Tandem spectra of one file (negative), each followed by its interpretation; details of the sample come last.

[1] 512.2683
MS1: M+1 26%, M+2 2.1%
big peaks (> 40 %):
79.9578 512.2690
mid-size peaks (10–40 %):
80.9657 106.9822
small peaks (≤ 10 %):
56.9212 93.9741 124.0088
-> Likely formula C26H43NO7S ([M-H]-, ion C26H42NO7S-). Likely class: Steroids and steroid derivatives. RT 4.2 min. CE 53.
Candidates for C26H43NO7S [M-H]-, with the chance of each: CC(C=CC(=O)NCCS(=O)(=O)O)C1CCC2C3C(O)C(O)C4CC(O)CCC4(C)C3CCC12C: 9%; CC(CCC(=O)NCCS(=O)(=O)O)C1CCC2C3C(O)C=C4CC(O)CCC4(C)C3CC(O)C12C (in silico): 4%; other: 87%
Peak formulas, by exact mass: m/z 512.2690 C26H42NO7S- (precursor); m/z 80.9657 HO3S-

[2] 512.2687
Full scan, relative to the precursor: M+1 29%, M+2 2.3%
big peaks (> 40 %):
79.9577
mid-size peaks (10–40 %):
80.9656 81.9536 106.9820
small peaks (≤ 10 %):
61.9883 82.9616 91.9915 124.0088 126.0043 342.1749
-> Likely formula C26H43NO7S ([M-H]-, ion C26H42NO7S-). Likely class: Steroids and steroid derivatives. RT 1.2 min. CE 53.
Candidates for C26H43NO7S [M-H]-, with the chance of each: CC(C=CC(=O)NCCS(=O)(=O)O)C1CCC2C3C(O)C(O)C4CC(O)CCC4(C)C3CCC12C: 15%; CC(CCC(=O)NCCS(=O)(=O)O)C1CCC2C3C(O)C=C4CC(O)CCC4(C)C3CC(O)C12C (in silico): 3%; other: 82%
Peak formulas, by exact mass: m/z 80.9656 HO3S-

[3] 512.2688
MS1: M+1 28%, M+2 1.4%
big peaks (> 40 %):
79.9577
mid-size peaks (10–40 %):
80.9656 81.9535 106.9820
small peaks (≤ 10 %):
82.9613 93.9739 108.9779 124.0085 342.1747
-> Likely formula C26H43NO7S ([M-H]-, ion C26H42NO7S-). Likely class: Steroids and steroid derivatives. RT 4.6 min. CE 53.
Candidates for C26H43NO7S [M-H]-, with the chance of each: CC(C=CC(=O)NCCS(=O)(=O)O)C1CCC2C3C(O)C(O)C4CC(O)CCC4(C)C3CCC12C: 15%; CC(CCC(=O)NCCS(=O)(=O)O)C1CCC2C3C(O)C=C4CC(O)CCC4(C)C3CC(O)C12C (in silico): 3%; other: 82%
Peak formulas, by exact mass: m/z 80.9656 HO3S-

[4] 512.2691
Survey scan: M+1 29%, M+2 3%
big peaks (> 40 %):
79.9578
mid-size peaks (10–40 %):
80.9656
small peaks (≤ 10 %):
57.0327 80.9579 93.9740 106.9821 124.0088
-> Likely formula C26H43NO7S ([M-H]-, ion C26H42NO7S-). Likely class: Steroids and steroid derivatives. RT 3.1 min. CE 53.
Candidates for C26H43NO7S [M-H]-, with the chance of each: CC(C=CC(=O)NCCS(=O)(=O)O)C1CCC2C3C(O)C(O)C4CC(O)CCC4(C)C3CCC12C: 9%; CC(CCC(=O)NCCS(=O)(=O)O)C1CCC2C3C(O)C=C4CC(O)CCC4(C)C3CC(O)C12C (in silico): 4%; other: 87%
Peak formulas, by exact mass: m/z 80.9656 HO3S-

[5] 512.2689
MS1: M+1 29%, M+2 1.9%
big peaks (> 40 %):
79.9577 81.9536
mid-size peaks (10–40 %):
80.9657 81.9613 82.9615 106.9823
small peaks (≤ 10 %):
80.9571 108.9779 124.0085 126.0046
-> Likely formula C26H43NO7S ([M-H]-, ion C26H42NO7S-). Likely class: Steroids and steroid derivatives. RT 3.0 min. CE 53.
Candidates for C26H43NO7S [M-H]-, with the chance of each: CC(C=CC(=O)NCCS(=O)(=O)O)C1CCC2C3C(O)C(O)C4CC(O)CCC4(C)C3CCC12C: 15%; CC(CCC(=O)NCCS(=O)(=O)O)C1CCC2C3C(O)C=C4CC(O)CCC4(C)C3CC(O)C12C (in silico): 3%; other: 82%
Peak formulas, by exact mass: m/z 126.0046 CH4NO6-; m/z 124.0085 C2H6NO3S-; m/z 108.9779 CHO6-; m/z 80.9657 HO3S-

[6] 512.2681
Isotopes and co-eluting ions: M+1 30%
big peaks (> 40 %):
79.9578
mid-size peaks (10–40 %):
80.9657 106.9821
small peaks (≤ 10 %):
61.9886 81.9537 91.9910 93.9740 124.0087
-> Likely formula C26H43NO7S ([M-H]-, ion C26H42NO7S-). Likely class: Steroids and steroid derivatives. RT 1.2 min. CE 53.
Candidates for C26H43NO7S [M-H]-, with the chance of each: CC(C=CC(=O)NCCS(=O)(=O)O)C1CCC2C3C(O)C(O)C4CC(O)CCC4(C)C3CCC12C: 9%; CC(CCC(=O)NCCS(=O)(=O)O)C1CCC2C3C(O)C=C4CC(O)CCC4(C)C3CC(O)C12C (in silico): 4%; other: 87%
Peak formulas, by exact mass: m/z 80.9657 HO3S-

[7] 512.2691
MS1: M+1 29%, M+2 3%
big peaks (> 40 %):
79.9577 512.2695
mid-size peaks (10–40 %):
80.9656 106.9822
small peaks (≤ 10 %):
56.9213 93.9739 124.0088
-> Likely formula C26H43NO7S ([M-H]-, ion C26H42NO7S-). Likely class: Steroids and steroid derivatives. RT 3.1 min. CE 53.
Candidates for C26H43NO7S [M-H]-, with the chance of each: CC(C=CC(=O)NCCS(=O)(=O)O)C1CCC2C3C(O)C(O)C4CC(O)CCC4(C)C3CCC12C: 9%; CC(CCC(=O)NCCS(=O)(=O)O)C1CCC2C3C(O)C=C4CC(O)CCC4(C)C3CC(O)C12C (in silico): 4%; other: 87%
Peak formulas, by exact mass: m/z 512.2695 C26H42NO7S- (precursor); m/z 80.9656 HO3S-

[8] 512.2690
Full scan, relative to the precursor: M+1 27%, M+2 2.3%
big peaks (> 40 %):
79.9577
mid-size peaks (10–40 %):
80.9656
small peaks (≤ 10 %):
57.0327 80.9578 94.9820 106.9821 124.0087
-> Likely formula C26H43NO7S ([M-H]-, ion C26H42NO7S-). Likely class: Steroids and steroid derivatives. RT 3.5 min. CE 53.
Candidates for C26H43NO7S [M-H]-, with the chance of each: CC(C=CC(=O)NCCS(=O)(=O)O)C1CCC2C3C(O)C(O)C4CC(O)CCC4(C)C3CCC12C: 9%; CC(CCC(=O)NCCS(=O)(=O)O)C1CCC2C3C(O)C=C4CC(O)CCC4(C)C3CC(O)C12C (in silico): 4%; other: 87%
Peak formulas, by exact mass: m/z 80.9656 HO3S-

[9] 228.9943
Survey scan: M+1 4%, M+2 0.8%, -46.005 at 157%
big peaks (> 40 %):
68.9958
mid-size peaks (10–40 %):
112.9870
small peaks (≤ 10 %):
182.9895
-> Composition C4H3F6O4-; not identified further. Likely class: Organooxygen compounds. RT 3.9 min. CE 53.
Peak formulas, by exact mass: m/z 182.9895 C3HF6O2- (CH2O2 lost); m/z 68.9958 CF3- (C3H3F3O4 lost)

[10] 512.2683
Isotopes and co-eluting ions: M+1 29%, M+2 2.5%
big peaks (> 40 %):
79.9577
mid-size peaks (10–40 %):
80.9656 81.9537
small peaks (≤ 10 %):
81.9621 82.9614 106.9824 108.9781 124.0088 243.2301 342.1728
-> Likely formula C26H43NO7S ([M-H]-, ion C26H42NO7S-). Likely class: Steroids and steroid derivatives. RT 4.2 min. CE 53.
Candidates for C26H43NO7S [M-H]-, with the chance of each: CC(C=CC(=O)NCCS(=O)(=O)O)C1CCC2C3C(O)C(O)C4CC(O)CCC4(C)C3CCC12C: 15%; CC(CCC(=O)NCCS(=O)(=O)O)C1CCC2C3C(O)C=C4CC(O)CCC4(C)C3CC(O)C12C (in silico): 3%; other: 82%
Peak formulas, by exact mass: m/z 80.9656 HO3S-

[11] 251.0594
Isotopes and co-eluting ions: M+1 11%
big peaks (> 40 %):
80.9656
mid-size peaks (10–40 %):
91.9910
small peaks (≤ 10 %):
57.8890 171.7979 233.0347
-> Unassigned. RT 2.9 min. CE 53.

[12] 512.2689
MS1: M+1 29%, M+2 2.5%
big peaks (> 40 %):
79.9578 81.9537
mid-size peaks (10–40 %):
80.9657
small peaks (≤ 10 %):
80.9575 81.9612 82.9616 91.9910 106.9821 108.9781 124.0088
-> Likely formula C26H43NO7S ([M-H]-, ion C26H42NO7S-). Likely class: Steroids and steroid derivatives. RT 4.3 min. CE 53.
Candidates for C26H43NO7S [M-H]-, with the chance of each: CC(C=CC(=O)NCCS(=O)(=O)O)C1CCC2C3C(O)C(O)C4CC(O)CCC4(C)C3CCC12C: 15%; CC(CCC(=O)NCCS(=O)(=O)O)C1CCC2C3C(O)C=C4CC(O)CCC4(C)C3CC(O)C12C (in silico): 3%; other: 82%
Peak formulas, by exact mass: m/z 108.9781 CHO6-; m/z 80.9657 HO3S-

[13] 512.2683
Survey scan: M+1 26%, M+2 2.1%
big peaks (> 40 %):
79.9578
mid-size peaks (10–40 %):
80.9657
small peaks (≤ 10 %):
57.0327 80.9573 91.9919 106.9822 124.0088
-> Likely formula C26H43NO7S ([M-H]-, ion C26H42NO7S-). Likely class: Steroids and steroid derivatives. RT 4.2 min. CE 53.
Candidates for C26H43NO7S [M-H]-, with the chance of each: CC(C=CC(=O)NCCS(=O)(=O)O)C1CCC2C3C(O)C(O)C4CC(O)CCC4(C)C3CCC12C: 9%; CC(CCC(=O)NCCS(=O)(=O)O)C1CCC2C3C(O)C=C4CC(O)CCC4(C)C3CC(O)C12C (in silico): 4%; other: 87%
Peak formulas, by exact mass: m/z 80.9657 HO3S-

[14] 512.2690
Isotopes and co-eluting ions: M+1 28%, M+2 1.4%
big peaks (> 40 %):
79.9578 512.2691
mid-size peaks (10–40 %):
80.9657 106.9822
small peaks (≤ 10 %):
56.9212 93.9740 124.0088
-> Likely formula C26H43NO7S ([M-H]-, ion C26H42NO7S-). Likely class: Steroids and steroid derivatives. RT 4.6 min. CE 53.
Candidates for C26H43NO7S [M-H]-, with the chance of each: CC(C=CC(=O)NCCS(=O)(=O)O)C1CCC2C3C(O)C(O)C4CC(O)CCC4(C)C3CCC12C: 9%; CC(CCC(=O)NCCS(=O)(=O)O)C1CCC2C3C(O)C=C4CC(O)CCC4(C)C3CC(O)C12C (in silico): 4%; other: 87%
Peak formulas, by exact mass: m/z 512.2691 C26H42NO7S- (precursor); m/z 80.9657 HO3S-

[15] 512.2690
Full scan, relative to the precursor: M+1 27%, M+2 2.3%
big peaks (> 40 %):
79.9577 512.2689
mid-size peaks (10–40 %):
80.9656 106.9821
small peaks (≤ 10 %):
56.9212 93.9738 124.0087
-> Likely formula C26H43NO7S ([M-H]-, ion C26H42NO7S-). RT 3.5 min. CE 53.
Candidates for C26H43NO7S [M-H]-, with the chance of each: CC(C=CC(=O)NCCS(=O)(=O)O)C1CCC2C3C(O)C(O)C4CC(O)CCC4(C)C3CCC12C: 9%; CC(CCC(=O)NCCS(=O)(=O)O)C1CCC2C3C(O)C=C4CC(O)CCC4(C)C3CC(O)C12C (in silico): 4%; other: 87%
Peak formulas, by exact mass: m/z 512.2689 C26H42NO7S- (precursor); m/z 80.9656 HO3S-

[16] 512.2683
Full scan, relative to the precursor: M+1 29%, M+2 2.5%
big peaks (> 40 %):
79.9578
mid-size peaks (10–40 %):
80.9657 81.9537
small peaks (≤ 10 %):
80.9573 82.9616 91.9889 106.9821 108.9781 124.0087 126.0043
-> Likely formula C26H43NO7S ([M-H]-, ion C26H42NO7S-). Likely class: Steroids and steroid derivatives. RT 4.2 min. CE 53.
Candidates for C26H43NO7S [M-H]-, with the chance of each: CC(C=CC(=O)NCCS(=O)(=O)O)C1CCC2C3C(O)C(O)C4CC(O)CCC4(C)C3CCC12C: 15%; CC(CCC(=O)NCCS(=O)(=O)O)C1CCC2C3C(O)C=C4CC(O)CCC4(C)C3CC(O)C12C (in silico): 3%; other: 82%
Peak formulas, by exact mass: m/z 80.9657 HO3S-

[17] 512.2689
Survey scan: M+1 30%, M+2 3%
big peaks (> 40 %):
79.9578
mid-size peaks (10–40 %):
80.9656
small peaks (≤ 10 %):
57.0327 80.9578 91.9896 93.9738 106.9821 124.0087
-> Likely formula C26H43NO7S ([M-H]-, ion C26H42NO7S-). Likely class: Steroids and steroid derivatives. RT 1.1 min. CE 53.
Candidates for C26H43NO7S [M-H]-, with the chance of each: CC(C=CC(=O)NCCS(=O)(=O)O)C1CCC2C3C(O)C(O)C4CC(O)CCC4(C)C3CCC12C: 9%; CC(CCC(=O)NCCS(=O)(=O)O)C1CCC2C3C(O)C=C4CC(O)CCC4(C)C3CC(O)C12C (in silico): 4%; other: 87%
Peak formulas, by exact mass: m/z 80.9656 HO3S-

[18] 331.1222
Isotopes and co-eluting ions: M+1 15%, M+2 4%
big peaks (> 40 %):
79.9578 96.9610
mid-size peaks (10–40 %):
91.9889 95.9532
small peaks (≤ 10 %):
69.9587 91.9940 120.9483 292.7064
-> Likely formula C15H24O6S ([M-H]-, ion C15H23O6S-). RT 0.7 min. CE 53.
Peak formulas, by exact mass: m/z 96.9610 HO4S-

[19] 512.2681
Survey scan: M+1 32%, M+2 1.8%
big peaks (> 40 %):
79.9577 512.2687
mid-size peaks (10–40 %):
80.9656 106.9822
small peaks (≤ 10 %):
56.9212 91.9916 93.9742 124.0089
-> Likely formula C26H43NO7S ([M-H]-, ion C26H42NO7S-). Likely class: Steroids and steroid derivatives. RT 3.8 min. CE 53.
Candidates for C26H43NO7S [M-H]-, with the chance of each: CC(C=CC(=O)NCCS(=O)(=O)O)C1CCC2C3C(O)C(O)C4CC(O)CCC4(C)C3CCC12C: 9%; CC(CCC(=O)NCCS(=O)(=O)O)C1CCC2C3C(O)C=C4CC(O)CCC4(C)C3CC(O)C12C (in silico): 4%; other: 87%
Peak formulas, by exact mass: m/z 512.2687 C26H42NO7S- (precursor); m/z 80.9656 HO3S-

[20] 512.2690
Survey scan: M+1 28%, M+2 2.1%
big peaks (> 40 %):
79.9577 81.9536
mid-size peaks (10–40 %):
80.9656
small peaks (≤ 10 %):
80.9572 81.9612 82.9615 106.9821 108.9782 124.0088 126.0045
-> Likely formula C26H43NO7S ([M-H]-, ion C26H42NO7S-). Likely class: Steroids and steroid derivatives. RT 4.4 min. CE 53.
Candidates for C26H43NO7S [M-H]-, with the chance of each: CC(C=CC(=O)NCCS(=O)(=O)O)C1CCC2C3C(O)C(O)C4CC(O)CCC4(C)C3CCC12C: 15%; CC(CCC(=O)NCCS(=O)(=O)O)C1CCC2C3C(O)C=C4CC(O)CCC4(C)C3CC(O)C12C (in silico): 3%; other: 82%
Peak formulas, by exact mass: m/z 108.9782 CHO6-; m/z 80.9656 HO3S-

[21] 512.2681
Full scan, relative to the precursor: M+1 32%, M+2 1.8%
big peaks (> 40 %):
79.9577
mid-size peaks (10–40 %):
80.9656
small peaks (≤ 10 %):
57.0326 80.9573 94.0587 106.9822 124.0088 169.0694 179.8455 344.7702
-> Likely formula C26H43NO7S ([M-H]-, ion C26H42NO7S-). Likely class: Steroids and steroid derivatives. RT 3.8 min. CE 53.
Candidates for C26H43NO7S [M-H]-, with the chance of each: CC(C=CC(=O)NCCS(=O)(=O)O)C1CCC2C3C(O)C(O)C4CC(O)CCC4(C)C3CCC12C: 9%; CC(CCC(=O)NCCS(=O)(=O)O)C1CCC2C3C(O)C=C4CC(O)CCC4(C)C3CC(O)C12C (in silico): 4%; other: 87%
Peak formulas, by exact mass: m/z 80.9656 HO3S-

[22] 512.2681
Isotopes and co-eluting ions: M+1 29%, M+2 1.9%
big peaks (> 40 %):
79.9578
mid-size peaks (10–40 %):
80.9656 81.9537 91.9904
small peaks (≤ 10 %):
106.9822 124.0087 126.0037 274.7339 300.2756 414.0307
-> Likely formula C26H43NO7S ([M-H]-, ion C26H42NO7S-). RT 3.6 min. CE 53.
Candidates for C26H43NO7S [M-H]-, with the chance of each: CC(C=CC(=O)NCCS(=O)(=O)O)C1CCC2C3C(O)C(O)C4CC(O)CCC4(C)C3CCC12C: 15%; CC(CCC(=O)NCCS(=O)(=O)O)C1CCC2C3C(O)C=C4CC(O)CCC4(C)C3CC(O)C12C (in silico): 3%; other: 82%
Peak formulas, by exact mass: m/z 80.9656 HO3S-

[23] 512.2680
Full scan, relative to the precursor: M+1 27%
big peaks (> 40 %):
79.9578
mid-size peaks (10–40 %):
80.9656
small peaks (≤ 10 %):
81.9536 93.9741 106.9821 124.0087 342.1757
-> Likely formula C26H43NO7S ([M-H]-, ion C26H42NO7S-). Likely class: Steroids and steroid derivatives. RT 4.8 min. CE 53.
Candidates for C26H43NO7S [M-H]-, with the chance of each: CC(C=CC(=O)NCCS(=O)(=O)O)C1CCC2C3C(O)C(O)C4CC(O)CCC4(C)C3CCC12C: 9%; CC(CCC(=O)NCCS(=O)(=O)O)C1CCC2C3C(O)C=C4CC(O)CCC4(C)C3CC(O)C12C (in silico): 4%; other: 87%
Peak formulas, by exact mass: m/z 80.9656 HO3S-

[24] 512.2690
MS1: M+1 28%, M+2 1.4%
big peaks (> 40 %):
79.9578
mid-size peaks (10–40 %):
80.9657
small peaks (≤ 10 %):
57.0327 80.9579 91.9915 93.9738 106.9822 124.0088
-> Likely formula C26H43NO7S ([M-H]-, ion C26H42NO7S-). Likely class: Steroids and steroid derivatives. RT 4.6 min. CE 53.
Candidates for C26H43NO7S [M-H]-, with the chance of each: CC(C=CC(=O)NCCS(=O)(=O)O)C1CCC2C3C(O)C(O)C4CC(O)CCC4(C)C3CCC12C: 9%; CC(CCC(=O)NCCS(=O)(=O)O)C1CCC2C3C(O)C=C4CC(O)CCC4(C)C3CC(O)C12C (in silico): 4%; other: 87%
Peak formulas, by exact mass: m/z 80.9657 HO3S-

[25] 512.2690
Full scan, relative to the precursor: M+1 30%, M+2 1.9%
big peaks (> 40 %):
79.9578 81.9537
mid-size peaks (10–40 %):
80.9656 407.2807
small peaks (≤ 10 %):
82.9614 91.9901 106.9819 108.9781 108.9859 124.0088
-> Likely formula C26H43NO7S ([M-H]-, ion C26H42NO7S-). Likely class: Steroids and steroid derivatives. RT 4.5 min. CE 53.
Candidates for C26H43NO7S [M-H]-, with the chance of each: CC(C=CC(=O)NCCS(=O)(=O)O)C1CCC2C3C(O)C(O)C4CC(O)CCC4(C)C3CCC12C: 15%; CC(CCC(=O)NCCS(=O)(=O)O)C1CCC2C3C(O)C=C4CC(O)CCC4(C)C3CC(O)C12C (in silico): 3%; other: 82%
Peak formulas, by exact mass: m/z 407.2807 C24H39O5- (C2H3NO2S lost); m/z 108.9781 CHO6-; m/z 106.9819 C2H3O3S-; m/z 80.9656 HO3S-

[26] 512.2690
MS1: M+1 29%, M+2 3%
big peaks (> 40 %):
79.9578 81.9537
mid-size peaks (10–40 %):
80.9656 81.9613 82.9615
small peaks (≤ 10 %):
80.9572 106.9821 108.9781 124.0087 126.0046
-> Likely formula C26H43NO7S ([M-H]-, ion C26H42NO7S-). RT 3.1 min. CE 53.
Candidates for C26H43NO7S [M-H]-, with the chance of each: CC(C=CC(=O)NCCS(=O)(=O)O)C1CCC2C3C(O)C(O)C4CC(O)CCC4(C)C3CCC12C: 15%; CC(CCC(=O)NCCS(=O)(=O)O)C1CCC2C3C(O)C=C4CC(O)CCC4(C)C3CC(O)C12C (in silico): 3%; other: 82%
Peak formulas, by exact mass: m/z 108.9781 CHO6-; m/z 80.9656 HO3S-

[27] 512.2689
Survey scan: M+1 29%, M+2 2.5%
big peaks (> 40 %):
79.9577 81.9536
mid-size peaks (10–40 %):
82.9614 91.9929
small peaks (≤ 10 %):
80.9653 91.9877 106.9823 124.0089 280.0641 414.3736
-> Likely formula C26H43NO7S ([M-H]-, ion C26H42NO7S-). Likely class: Steroids and steroid derivatives. RT 4.3 min. CE 53.
Candidates for C26H43NO7S [M-H]-, with the chance of each: CC(C=CC(=O)NCCS(=O)(=O)O)C1CCC2C3C(O)C(O)C4CC(O)CCC4(C)C3CCC12C: 15%; CC(CCC(=O)NCCS(=O)(=O)O)C1CCC2C3C(O)C=C4CC(O)CCC4(C)C3CC(O)C12C (in silico): 3%; other: 82%
Peak formulas, by exact mass: m/z 80.9653 HO3S-

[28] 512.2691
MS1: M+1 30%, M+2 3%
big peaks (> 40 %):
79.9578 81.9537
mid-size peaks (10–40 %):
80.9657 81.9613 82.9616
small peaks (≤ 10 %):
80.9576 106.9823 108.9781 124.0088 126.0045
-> Likely formula C26H43NO7S ([M-H]-, ion C26H42NO7S-). Likely class: Steroids and steroid derivatives. RT 3.4 min. CE 53.
Candidates for C26H43NO7S [M-H]-, with the chance of each: CC(C=CC(=O)NCCS(=O)(=O)O)C1CCC2C3C(O)C(O)C4CC(O)CCC4(C)C3CCC12C: 15%; CC(CCC(=O)NCCS(=O)(=O)O)C1CCC2C3C(O)C=C4CC(O)CCC4(C)C3CC(O)C12C (in silico): 3%; other: 82%
Peak formulas, by exact mass: m/z 108.9781 CHO6-; m/z 80.9657 HO3S-

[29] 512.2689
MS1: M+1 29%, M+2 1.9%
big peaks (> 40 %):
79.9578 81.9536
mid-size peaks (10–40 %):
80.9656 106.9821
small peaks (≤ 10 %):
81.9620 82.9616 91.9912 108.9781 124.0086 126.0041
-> Likely formula C26H43NO7S ([M-H]-, ion C26H42NO7S-). Likely class: Steroids and steroid derivatives. RT 3.0 min. CE 53.
Candidates for C26H43NO7S [M-H]-, with the chance of each: CC(C=CC(=O)NCCS(=O)(=O)O)C1CCC2C3C(O)C(O)C4CC(O)CCC4(C)C3CCC12C: 15%; CC(CCC(=O)NCCS(=O)(=O)O)C1CCC2C3C(O)C=C4CC(O)CCC4(C)C3CC(O)C12C (in silico): 3%; other: 82%
Peak formulas, by exact mass: m/z 108.9781 CHO6-; m/z 80.9656 HO3S-

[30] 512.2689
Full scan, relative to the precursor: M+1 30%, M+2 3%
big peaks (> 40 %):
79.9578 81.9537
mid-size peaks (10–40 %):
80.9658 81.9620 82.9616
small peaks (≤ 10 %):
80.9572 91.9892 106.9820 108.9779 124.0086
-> Likely formula C26H43NO7S ([M-H]-, ion C26H42NO7S-). Likely class: Steroids and steroid derivatives. RT 1.1 min. CE 53.
Candidates for C26H43NO7S [M-H]-, with the chance of each: CC(C=CC(=O)NCCS(=O)(=O)O)C1CCC2C3C(O)C(O)C4CC(O)CCC4(C)C3CCC12C: 15%; CC(CCC(=O)NCCS(=O)(=O)O)C1CCC2C3C(O)C=C4CC(O)CCC4(C)C3CC(O)C12C (in silico): 3%; other: 82%
Peak formulas, by exact mass: m/z 108.9779 CHO6-; m/z 80.9658 HO3S-

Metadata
Organism: Mus musculus
Mass spectrometer: Thermo Q Exactive Orbitrap
Time: 4 h after injection
Dose: 3 µg per mouse
Treatment: intracerebroventricular leptin
Material: duodenum intestinal content
Sample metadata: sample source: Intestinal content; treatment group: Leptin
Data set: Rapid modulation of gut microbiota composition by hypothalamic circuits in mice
